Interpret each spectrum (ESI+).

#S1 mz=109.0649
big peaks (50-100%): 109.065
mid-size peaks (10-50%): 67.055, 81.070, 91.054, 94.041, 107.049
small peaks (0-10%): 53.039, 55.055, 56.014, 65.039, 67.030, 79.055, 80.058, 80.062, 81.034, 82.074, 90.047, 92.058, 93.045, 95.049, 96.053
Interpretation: Ion formula C7H9O+; adduct and structure open. Confidence 1.00. tR 15 s.
Annotated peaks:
  53.039 C4H5+ (C3H4O lost)
  65.039 C5H5+ (C2H4O lost)
  67.055 C5H7+ (C2H2O lost)
  79.055 C6H7+ (CH2O lost)
  81.034 C5H5O+ (C2H4 lost)
  81.070 C6H9+ (CO lost)
  91.054 C7H7+ (H2O lost)
  94.041 C6H6O+•
  109.065 C7H9O+ precursor

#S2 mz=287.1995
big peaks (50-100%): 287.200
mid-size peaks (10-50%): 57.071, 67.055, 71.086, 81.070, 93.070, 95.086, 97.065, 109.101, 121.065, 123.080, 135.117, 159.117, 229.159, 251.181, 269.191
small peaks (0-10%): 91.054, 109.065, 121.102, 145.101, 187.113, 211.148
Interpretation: Ion formula C19H27O2+; adduct and structure open. Confidence 1.00. tR 15 s.
Annotated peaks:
  57.071 C4H9+
  67.055 C5H7+
  71.086 C5H11+
  81.070 C6H9+
  91.054 C7H7+ (C12H20O2 lost)
  93.070 C7H9+ (C12H18O2 lost)
  95.086 C7H11+ (C12H16O2 lost)
  97.065 C6H9O+ (C13H18O lost)
  109.065 C7H9O+ (C12H18O lost)
  109.101 C8H13+ (C11H14O2 lost)
  121.065 C8H9O+ (C11H18O lost)
  121.102 C9H13+ (C10H14O2 lost)
  123.080 C8H11O+ (C11H16O lost)
  135.117 C10H15+ (C9H12O2 lost)
  145.101 C11H13+ (C8H14O2 lost)
  159.117 C12H15+ (C7H12O2 lost)
  187.113 C13H15O+ (C6H12O lost)
  211.148 C16H19+ (C3H8O2 lost)
  229.159 C16H21O+ (C3H6O lost)
  269.191 C19H25O+ (H2O lost)
  287.200 C19H27O2+ precursor

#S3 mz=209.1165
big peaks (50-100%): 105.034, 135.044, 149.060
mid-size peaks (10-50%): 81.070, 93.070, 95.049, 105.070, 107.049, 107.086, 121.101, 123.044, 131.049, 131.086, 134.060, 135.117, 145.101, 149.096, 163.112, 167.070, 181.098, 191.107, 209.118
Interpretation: Ion formula C12H17O3+; adduct and structure open. Confidence 0.92. tR 16 s.
Annotated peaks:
  81.070 C6H9+ (C6H8O3 lost)
  93.070 C7H9+ (C5H8O3 lost)
  95.049 C6H7O+ (C6H10O2 lost)
  105.034 C7H5O+ (C5H12O2 lost)
  105.070 C8H9+ (C4H8O3 lost)
  107.049 C7H7O+ (C5H10O2 lost)
  107.086 C8H11+ (C4H6O3 lost)
  121.101 C9H13+ (C3H4O3 lost)
  123.044 C7H7O2+ (C5H10O lost)
  131.049 C9H7O+ (C3H10O2 lost)
  131.086 C10H11+ (C2H6O3 lost)
  135.044 C8H7O2+ (C4H10O lost)
  135.117 C10H15+ (C2H2O3 lost)
  145.101 C11H13+ (CH2O2 + H2O lost)
  149.060 C9H9O2+ (C3H8O lost)
  149.096 C10H13O+ (C2H4O2 lost)
  163.112 C11H15O+ (CH2O2 lost)
  167.070 C9H11O3+ (C3H6 lost)
  191.107 C12H15O2+ (H2O lost)
  209.118 C12H17O3+ precursor

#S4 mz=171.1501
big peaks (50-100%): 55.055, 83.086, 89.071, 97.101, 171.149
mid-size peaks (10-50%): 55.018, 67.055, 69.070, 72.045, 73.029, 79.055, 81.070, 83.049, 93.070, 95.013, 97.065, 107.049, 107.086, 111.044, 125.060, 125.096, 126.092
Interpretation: Ion formula C9H19N2O+; adduct and structure open. Confidence 0.99. tR 17 s.
Annotated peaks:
  55.018 C3H3O+ (C6H16N2 lost)
  55.055 C4H7+ (C5H12N2O lost)
  67.055 C5H7+ (C4H12N2O lost)
  69.070 C5H9+ (C4H10N2O lost)
  72.045 C3H6NO+ (C6H13N lost)
  79.055 C6H7+ (C3H12N2O lost)
  81.070 C6H9+ (C3H10N2O lost)
  83.049 C5H7O+ (C4H12N2 lost)
  83.086 C6H11+ (C3H8N2O lost)
  89.071 C3H9N2O+ (C6H10 lost)
  93.070 C7H9+ (C2H10N2O lost)
  97.065 C6H9O+ (C3H10N2 lost)
  97.101 C7H13+ (C2H6N2O lost)
  107.086 C8H11+ (CH8N2O lost)
  125.096 C8H13O+ (CH6N2 lost)
  126.092 C7H12NO+ (C2H7N lost)
  171.149 C9H19N2O+ precursor

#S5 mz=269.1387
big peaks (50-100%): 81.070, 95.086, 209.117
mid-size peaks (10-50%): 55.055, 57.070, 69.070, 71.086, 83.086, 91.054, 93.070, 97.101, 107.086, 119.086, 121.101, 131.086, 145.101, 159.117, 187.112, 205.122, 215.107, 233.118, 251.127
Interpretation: Ion formula C14H21O5+; adduct and structure open. Confidence 0.91. tR 21 s.
Annotated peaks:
  55.055 C4H7+
  57.070 C4H9+
  69.070 C5H9+
  71.086 C5H11+ (C9H10O5 lost)
  81.070 C6H9+ (C8H12O5 lost)
  83.086 C6H11+ (C8H10O5 lost)
  91.054 C7H7+ (C7H14O5 lost)
  93.070 C7H9+ (C7H12O5 lost)
  95.086 C7H11+ (C7H10O5 lost)
  97.101 C7H13+ (C7H8O5 lost)
  107.086 C8H11+ (C6H10O5 lost)
  119.086 C9H11+ (C5H10O5 lost)
  121.101 C9H13+ (C5H8O5 lost)
  131.086 C10H11+ (C4H10O5 lost)
  145.101 C11H13+ (C3H8O5 lost)
  159.117 C12H15+ (C2H6O5 lost)
  187.112 C13H15O+ (CH6O4 lost)
  205.122 C13H17O2+ (CH2O2 + H2O lost)
  209.117 C12H17O3+ (C2H4O2 lost)
  215.107 C14H15O2+ (3 H2O lost)
  233.118 C14H17O3+ (2 H2O lost)

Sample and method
Species: Homo sapiens
MS platform: Q Exactive
Run details: extract: methanol; method: C18 positive ESI, Q Exactive; clinical group: healthy; material: urine
Dataset: Amerindians UrbanizationGradient
